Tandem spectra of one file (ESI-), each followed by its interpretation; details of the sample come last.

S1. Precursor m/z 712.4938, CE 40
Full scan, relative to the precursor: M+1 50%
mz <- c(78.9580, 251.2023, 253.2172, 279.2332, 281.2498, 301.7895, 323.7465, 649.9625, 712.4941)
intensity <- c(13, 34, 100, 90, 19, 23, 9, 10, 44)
ion <- c("O3P-", NA, "C16H29O2-", "C18H31O2-", NA, NA, NA, NA, "precursor")
Assignment: Likely formula C39H72NO8P ([M-H]-, ion C39H71NO8P-). Likely class: Glycerophospholipids. Confidence 0.94. Retention 303 s.

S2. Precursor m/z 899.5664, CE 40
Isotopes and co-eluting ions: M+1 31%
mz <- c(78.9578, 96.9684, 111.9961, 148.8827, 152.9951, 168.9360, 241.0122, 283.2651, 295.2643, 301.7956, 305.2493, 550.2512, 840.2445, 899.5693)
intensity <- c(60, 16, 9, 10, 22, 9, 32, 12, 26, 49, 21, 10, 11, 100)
ion <- c(NA, NA, NA, NA, "C3H6O5P-", NA, "C6H10O8P-", NA, "C19H35O2-", NA, NA, NA, NA, "precursor")
Assignment: Level 3: PI 19:1_20:3 | C48H85O13P | [M-H]-. Retention 303 s.

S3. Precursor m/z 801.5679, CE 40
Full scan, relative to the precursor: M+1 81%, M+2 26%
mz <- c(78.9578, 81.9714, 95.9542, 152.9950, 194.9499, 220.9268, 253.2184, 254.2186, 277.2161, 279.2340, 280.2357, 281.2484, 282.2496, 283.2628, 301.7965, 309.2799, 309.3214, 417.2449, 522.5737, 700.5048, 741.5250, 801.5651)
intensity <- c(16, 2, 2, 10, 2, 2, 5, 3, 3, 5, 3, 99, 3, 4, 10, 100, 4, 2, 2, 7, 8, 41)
ion <- c(NA, NA, NA, "C3H6O5P-", NA, NA, NA, NA, NA, NA, NA, "C18H33O2-", NA, NA, NA, "C20H37O2-", NA, NA, NA, NA, NA, "precursor")
Assignment: Level 3: PG 18:1_20:1 | C44H83O10P | [M-H]-. Double-bond positions are not determined. Retention 303 s.

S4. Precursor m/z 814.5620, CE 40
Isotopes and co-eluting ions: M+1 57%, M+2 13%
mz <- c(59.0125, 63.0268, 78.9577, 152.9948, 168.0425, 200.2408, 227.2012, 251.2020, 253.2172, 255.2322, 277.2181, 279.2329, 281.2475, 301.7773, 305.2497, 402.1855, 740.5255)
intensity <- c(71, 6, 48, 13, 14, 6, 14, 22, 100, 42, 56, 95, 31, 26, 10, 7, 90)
ion <- c(NA, NA, NA, "C3H6O5P-", "C4H11NO4P-", NA, "C14H27O2-", "C16H27O2-", "C16H29O2-", "C16H31O2-", NA, "C18H31O2-", "C18H33O2-", NA, NA, NA, NA)
Assignment: Level 3: PC 34:3 | C42H78NO8P | [M+CH3COO]-. Only the total of carbons and double bonds is known. Retention 304 s.

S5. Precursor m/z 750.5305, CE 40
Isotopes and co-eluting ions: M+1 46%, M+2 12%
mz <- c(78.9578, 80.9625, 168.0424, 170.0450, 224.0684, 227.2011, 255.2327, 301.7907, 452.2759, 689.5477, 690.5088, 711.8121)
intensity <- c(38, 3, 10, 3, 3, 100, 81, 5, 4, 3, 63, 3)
ion <- c(NA, NA, "C4H11NO4P-", NA, NA, "C14H27O2-", "C16H31O2-", NA, NA, NA, "C37H73NO8P- loss of C2H4O2", NA)
Assignment: Fragments are those of a phosphatidylcholine. Mass fits PC 14:0_16:0, C38H76NO8P, as [M+HCOO]-. Retention 305 s.

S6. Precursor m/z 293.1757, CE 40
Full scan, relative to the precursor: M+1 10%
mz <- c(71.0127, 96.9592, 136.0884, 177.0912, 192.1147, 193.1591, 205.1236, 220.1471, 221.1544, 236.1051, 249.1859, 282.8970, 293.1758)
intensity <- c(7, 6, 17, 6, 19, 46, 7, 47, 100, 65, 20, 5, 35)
ion <- c(NA, NA, "C9H12O-•", "C11H13O2-", "C12H16O2-•", "C13H21O-", "C13H17O2- loss of C4H8O2", "C14H20O2-•", "C14H21O2- loss of C3H4O2", "C13H16O4-•", "C16H25O2- loss of CO2", NA, "precursor")
Assignment: Formula only (level 4): ion C17H25O4-; adduct uncertain. Retention 305 s.

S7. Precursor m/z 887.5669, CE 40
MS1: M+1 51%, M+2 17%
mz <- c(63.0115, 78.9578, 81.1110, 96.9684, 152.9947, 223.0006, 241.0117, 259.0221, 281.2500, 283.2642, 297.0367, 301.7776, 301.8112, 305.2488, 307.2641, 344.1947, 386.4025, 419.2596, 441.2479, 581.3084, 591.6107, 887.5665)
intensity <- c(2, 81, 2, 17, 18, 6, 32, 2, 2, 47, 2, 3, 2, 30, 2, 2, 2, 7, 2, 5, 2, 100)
ion <- c(NA, NA, NA, NA, "C3H6O5P-", "C6H8O7P-", "C6H10O8P-", NA, NA, "C18H35O2-", NA, NA, NA, "C20H33O2-", NA, NA, NA, "C28H35O3-", NA, "C27H50O11P-", NA, "precursor")
Assignment: phosphatidylinositol; PI 18:0_20:3; C47H85O13P; [M-H]-. Chain lengths come from the fragments; sn-positions and double-bond positions are open. Retention 305 s.

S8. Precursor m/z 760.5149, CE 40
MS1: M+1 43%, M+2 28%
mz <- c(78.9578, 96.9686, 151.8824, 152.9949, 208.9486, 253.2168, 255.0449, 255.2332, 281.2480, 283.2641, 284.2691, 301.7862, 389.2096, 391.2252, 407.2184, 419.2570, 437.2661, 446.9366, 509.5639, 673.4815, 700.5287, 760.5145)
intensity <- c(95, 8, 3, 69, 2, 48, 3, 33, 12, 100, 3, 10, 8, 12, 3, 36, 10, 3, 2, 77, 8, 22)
ion <- c(NA, "H2O4P-", NA, "C3H6O5P-", NA, "C16H29O2-", NA, "C16H31O2-", "C18H33O2-", "C18H35O2-", NA, NA, "C19H34O6P-", "C19H36O6P-", NA, "C21H40O6P-", "C21H42O7P-", NA, NA, "C37H70O8P- loss of C3H5NO2", NA, "precursor")
Assignment: PS 16:1_18:0, C40H76NO10P, [M-H]-; phosphatidylserine by its class-specific fragments. Retention 306 s.

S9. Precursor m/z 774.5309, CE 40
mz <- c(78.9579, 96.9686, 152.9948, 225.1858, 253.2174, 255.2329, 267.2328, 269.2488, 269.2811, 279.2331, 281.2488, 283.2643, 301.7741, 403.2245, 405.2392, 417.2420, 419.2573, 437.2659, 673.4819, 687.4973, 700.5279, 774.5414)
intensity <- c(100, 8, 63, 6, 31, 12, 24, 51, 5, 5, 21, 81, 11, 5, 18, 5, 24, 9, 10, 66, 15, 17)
ion <- c(NA, "H2O4P-", "C3H6O5P-", "C14H25O2-", "C16H29O2-", "C16H31O2-", "C17H31O2-", "C17H33O2-", NA, "C18H31O2-", "C18H33O2-", "C18H35O2-", NA, "C20H36O6P-", "C20H38O6P-", "C28H33O3-", NA, "C21H42O7P-", "C37H70O8P-", "C38H72O8P- loss of C3H5NO2", "C39H75NO7P- loss of C2H2O3", NA)
Assignment: phosphatidylserine; PS 35:1; C41H78NO10P; [M-H]-. Retention 306 s.

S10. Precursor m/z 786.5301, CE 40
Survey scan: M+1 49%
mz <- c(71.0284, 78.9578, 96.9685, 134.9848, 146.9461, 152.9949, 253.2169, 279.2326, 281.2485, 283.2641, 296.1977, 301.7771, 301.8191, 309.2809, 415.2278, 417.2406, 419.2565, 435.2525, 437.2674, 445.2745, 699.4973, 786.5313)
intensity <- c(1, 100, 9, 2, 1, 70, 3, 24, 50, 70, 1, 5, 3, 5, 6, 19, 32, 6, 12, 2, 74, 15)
ion <- c(NA, NA, "H2O4P-", NA, NA, "C3H6O5P-", NA, "C18H31O2-", "C18H33O2-", "C18H35O2-", NA, NA, NA, NA, "C28H31O3-", "C21H38O6P-", "C21H40O6P-", NA, "C21H42O7P-", NA, "C39H72O8P- loss of C3H5NO2", "precursor")
Assignment: [M-H]- of PS 36:2, C42H78NO10P (rule-based lipid annotation). Retention 307 s.

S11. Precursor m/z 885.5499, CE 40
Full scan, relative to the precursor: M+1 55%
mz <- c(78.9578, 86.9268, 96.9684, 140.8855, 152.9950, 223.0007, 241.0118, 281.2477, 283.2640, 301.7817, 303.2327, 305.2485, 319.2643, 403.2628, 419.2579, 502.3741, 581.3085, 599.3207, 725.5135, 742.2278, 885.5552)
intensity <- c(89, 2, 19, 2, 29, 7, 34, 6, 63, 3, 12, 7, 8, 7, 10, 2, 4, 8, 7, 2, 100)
ion <- c(NA, NA, NA, NA, "C3H6O5P-", "C6H8O7P-", "C6H10O8P-", "C18H33O2-", "C18H35O2-", NA, "C20H31O2-", "C20H33O2-", "C21H35O2-", "C28H35O2-", "C28H35O3-", NA, "C27H50O11P-", "C27H52O12P-", "C41H74O8P-", NA, "precursor")
Assignment: Lipid: PI 38:4 (C47H83O13P, [M-H]-). Sum composition; the individual chains are not resolved. Retention 307 s.

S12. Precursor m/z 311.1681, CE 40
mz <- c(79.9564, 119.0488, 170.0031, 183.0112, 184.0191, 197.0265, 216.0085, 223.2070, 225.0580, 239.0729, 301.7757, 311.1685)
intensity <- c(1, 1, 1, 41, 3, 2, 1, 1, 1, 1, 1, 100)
ion <- c(NA, NA, NA, "C8H7O3S-", NA, NA, NA, NA, NA, NA, NA, "precursor")
Assignment: Likely formula C17H28O3S ([M-H]-, ion C17H27O3S-). Likely class: Benzene and substituted derivatives. Confidence 0.99. Retention 309 s.
Possible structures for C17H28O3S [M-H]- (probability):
  0.13 4-undecan-3-ylbenzenesulfonic acid, CCCCCCCCC(CC)c1ccc(S(=O)(=O)O)cc1
  0.11 4-undecan-6-ylbenzenesulfonic acid, CCCCCC(CCCCC)c1ccc(S(=O)(=O)O)cc1
  0.07 C11-LAS, CCCCCCC(CCCC)c1ccc(S(=O)(=O)O)cc1
  0.07 4-undecan-2-ylbenzenesulfonic acid, CCCCCCCCCC(C)c1ccc(S(=O)(=O)O)cc1
  0.62 something else

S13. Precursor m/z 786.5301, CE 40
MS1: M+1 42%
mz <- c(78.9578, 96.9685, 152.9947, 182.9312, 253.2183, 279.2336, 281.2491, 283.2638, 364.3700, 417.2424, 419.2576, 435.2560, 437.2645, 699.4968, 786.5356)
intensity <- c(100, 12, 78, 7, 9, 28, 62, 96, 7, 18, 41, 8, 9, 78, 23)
ion <- c(NA, "H2O4P-", "C3H6O5P-", NA, NA, NA, "C18H33O2-", "C18H35O2-", NA, "C28H33O3-", "C28H35O3-", NA, NA, "C39H72O8P- loss of C3H5NO2", "precursor")
Assignment: Level 3: PS 36:2 | C42H78NO10P | [M-H]-. Retention 311 s.

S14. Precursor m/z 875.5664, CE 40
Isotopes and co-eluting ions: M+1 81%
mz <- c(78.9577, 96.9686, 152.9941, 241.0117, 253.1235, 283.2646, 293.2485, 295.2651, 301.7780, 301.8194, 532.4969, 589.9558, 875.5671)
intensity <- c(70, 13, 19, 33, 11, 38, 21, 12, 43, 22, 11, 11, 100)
ion <- c(NA, "H2O4P-", NA, "C6H10O8P-", "C17H17O2-", "C18H35O2-", "C19H33O2-", NA, NA, NA, NA, NA, "precursor")
Assignment: [M-H]- of PI 18:0_19:2, C46H85O13P (rule-based lipid annotation). Retention 311 s.

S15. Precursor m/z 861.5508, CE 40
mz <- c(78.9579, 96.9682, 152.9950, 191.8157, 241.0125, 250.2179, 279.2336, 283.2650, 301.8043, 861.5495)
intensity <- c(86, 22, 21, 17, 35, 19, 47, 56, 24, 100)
ion <- c(NA, NA, "C3H6O5P-", NA, NA, NA, NA, NA, NA, "precursor")
Assignment: Lipid: PI 18:0_18:2 (C45H83O13P, [M-H]-). Retention 312 s.

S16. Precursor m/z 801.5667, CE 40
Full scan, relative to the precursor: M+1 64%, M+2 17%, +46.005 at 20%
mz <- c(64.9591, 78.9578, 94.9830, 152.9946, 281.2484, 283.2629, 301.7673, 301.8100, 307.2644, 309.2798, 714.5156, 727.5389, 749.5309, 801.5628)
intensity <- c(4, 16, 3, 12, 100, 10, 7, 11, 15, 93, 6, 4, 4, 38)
ion <- c(NA, NA, NA, "C3H6O5P-", "C18H33O2-", "C18H35O2-", NA, NA, "C20H35O2-", "C20H37O2-", NA, NA, "C40H78O10P- loss of C4H4", "precursor")
Assignment: PG 18:1_20:1, C44H83O10P, [M-H]-; phosphatidylglycerol (or its isomer BMP) by its class-specific fragments. Double-bond positions are not determined. Retention 312 s.

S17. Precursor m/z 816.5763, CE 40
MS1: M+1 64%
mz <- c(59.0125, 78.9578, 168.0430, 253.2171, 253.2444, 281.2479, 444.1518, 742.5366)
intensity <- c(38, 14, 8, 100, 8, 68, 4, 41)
ion <- c(NA, NA, "C4H11NO4P-", "C16H29O2-", NA, "C18H33O2-", NA, "C41H77NO8P- loss of C3H6O2")
Assignment: [M+CH3COO]- of PC 16:1_18:1, C42H80NO8P (rule-based lipid annotation). Retention 313 s.

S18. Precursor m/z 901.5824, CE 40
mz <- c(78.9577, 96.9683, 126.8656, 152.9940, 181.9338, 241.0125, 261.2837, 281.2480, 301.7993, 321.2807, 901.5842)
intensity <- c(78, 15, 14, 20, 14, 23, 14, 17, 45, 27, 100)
ion <- c(NA, NA, NA, NA, NA, NA, NA, "C18H33O2-", NA, NA, "precursor")
Assignment: Lipid: PI 18:1_21:2 (C48H87O13P, [M-H]-). Retention 314 s.

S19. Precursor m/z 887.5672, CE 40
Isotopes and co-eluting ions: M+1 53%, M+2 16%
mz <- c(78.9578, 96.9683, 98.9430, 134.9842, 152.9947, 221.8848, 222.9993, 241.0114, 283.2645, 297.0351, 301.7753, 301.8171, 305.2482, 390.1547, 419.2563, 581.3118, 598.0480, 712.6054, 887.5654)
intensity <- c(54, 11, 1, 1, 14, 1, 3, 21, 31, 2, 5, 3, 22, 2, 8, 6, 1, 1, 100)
ion <- c(NA, NA, NA, NA, "C3H6O5P-", NA, NA, "C6H10O8P-", "C18H35O2-", NA, NA, NA, "C20H33O2-", NA, "C21H40O6P-", NA, NA, NA, "precursor")
Assignment: Lipid: PI 18:0_20:3 (C47H85O13P, [M-H]-). Retention 314 s.

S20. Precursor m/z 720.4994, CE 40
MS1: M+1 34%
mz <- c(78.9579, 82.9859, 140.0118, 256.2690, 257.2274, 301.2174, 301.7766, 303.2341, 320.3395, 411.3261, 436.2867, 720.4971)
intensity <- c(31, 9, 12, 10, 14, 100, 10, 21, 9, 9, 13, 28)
ion <- c("O3P-", NA, "C2H7NO4P-", NA, "C19H29-", "C20H29O2-", NA, NA, NA, "C28H43O2-", NA, "precursor")
Assignment: Likely formula C41H72NO7P ([M-H]-, ion C41H71NO7P-). Confidence 0.97. Retention 314 s.

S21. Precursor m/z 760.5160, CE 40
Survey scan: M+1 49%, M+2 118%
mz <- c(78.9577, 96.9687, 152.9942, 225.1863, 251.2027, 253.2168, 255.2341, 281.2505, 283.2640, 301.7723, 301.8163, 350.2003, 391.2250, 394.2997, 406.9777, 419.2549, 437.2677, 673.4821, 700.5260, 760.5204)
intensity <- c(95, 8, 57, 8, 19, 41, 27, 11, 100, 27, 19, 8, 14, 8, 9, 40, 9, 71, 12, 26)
ion <- c(NA, "H2O4P-", NA, "C14H25O2-", NA, "C16H29O2-", NA, NA, "C18H35O2-", NA, NA, NA, "C19H36O6P-", NA, NA, "C21H40O6P-", "C21H42O7P-", "C37H70O8P- loss of C3H5NO2", NA, "precursor")
Assignment: Head-group and chain ions give phosphatidylserine: PS 16:1_18:0, C40H76NO10P, [M-H]-. Retention 315 s.

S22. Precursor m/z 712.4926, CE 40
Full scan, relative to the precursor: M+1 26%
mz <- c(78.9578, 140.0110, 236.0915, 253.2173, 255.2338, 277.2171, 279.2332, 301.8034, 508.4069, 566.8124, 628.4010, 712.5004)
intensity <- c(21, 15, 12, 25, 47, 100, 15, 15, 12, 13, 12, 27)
ion <- c(NA, "C2H7NO4P-", "C12H14NO4-", "C16H29O2-", NA, "C18H29O2-", "C18H31O2-", NA, NA, NA, NA, NA)
Assignment: PE 16:0_18:3, C39H72NO8P, [M-H]-; phosphatidylethanolamine by its class-specific fragments. Retention 315 s.

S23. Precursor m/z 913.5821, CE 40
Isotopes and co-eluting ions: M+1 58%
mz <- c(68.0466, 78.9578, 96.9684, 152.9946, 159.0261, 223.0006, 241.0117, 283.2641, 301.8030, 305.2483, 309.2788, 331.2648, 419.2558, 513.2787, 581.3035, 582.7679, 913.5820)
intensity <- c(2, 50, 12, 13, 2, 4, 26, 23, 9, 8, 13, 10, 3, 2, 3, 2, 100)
ion <- c(NA, NA, NA, NA, NA, "C6H8O7P-", "C6H10O8P-", "C18H35O2-", NA, "C20H33O2-", "C20H37O2-", NA, "C21H40O6P-", NA, NA, NA, "precursor")
Assignment: [M-H]- of PI 40:4, C49H87O13P (rule-based lipid annotation). Retention 315 s.

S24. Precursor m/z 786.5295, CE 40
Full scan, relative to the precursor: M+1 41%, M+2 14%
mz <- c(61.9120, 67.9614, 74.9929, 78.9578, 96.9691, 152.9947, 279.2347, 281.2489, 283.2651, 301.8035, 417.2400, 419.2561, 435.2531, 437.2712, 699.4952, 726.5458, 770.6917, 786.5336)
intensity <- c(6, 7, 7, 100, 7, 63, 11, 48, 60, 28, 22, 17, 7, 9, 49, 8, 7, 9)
ion <- c(NA, NA, NA, NA, "H2O4P-", "C3H6O5P-", NA, "C18H33O2-", NA, NA, "C21H38O6P-", "C21H40O6P-", NA, NA, "C39H72O8P- loss of C3H5NO2", NA, NA, "precursor")
Assignment: Level 3: PS 18:1_18:1 | C42H78NO10P | [M-H]-. Retention 316 s.

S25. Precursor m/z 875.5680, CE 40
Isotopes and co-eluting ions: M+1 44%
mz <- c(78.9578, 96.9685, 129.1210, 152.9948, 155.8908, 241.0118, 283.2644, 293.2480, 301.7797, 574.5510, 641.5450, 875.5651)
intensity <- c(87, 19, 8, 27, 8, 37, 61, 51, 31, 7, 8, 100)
ion <- c(NA, "H2O4P-", NA, "C3H6O5P-", NA, "C6H10O8P-", "C18H35O2-", "C19H33O2-", NA, NA, NA, "precursor")
Assignment: Head-group and chain ions give phosphatidylinositol: PI 18:0_19:2, C46H85O13P, [M-H]-. Double-bond positions are not determined. Retention 316 s.

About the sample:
Sample origin: Homo sapiens; Rickettsia parkeri
MS platform: Thermo Q Exactive HF hybrid Orbitrap
Time: 4 days
Treatment: Rickettsia parkeri infection
Material: A549 cells
Strain: A549
Title: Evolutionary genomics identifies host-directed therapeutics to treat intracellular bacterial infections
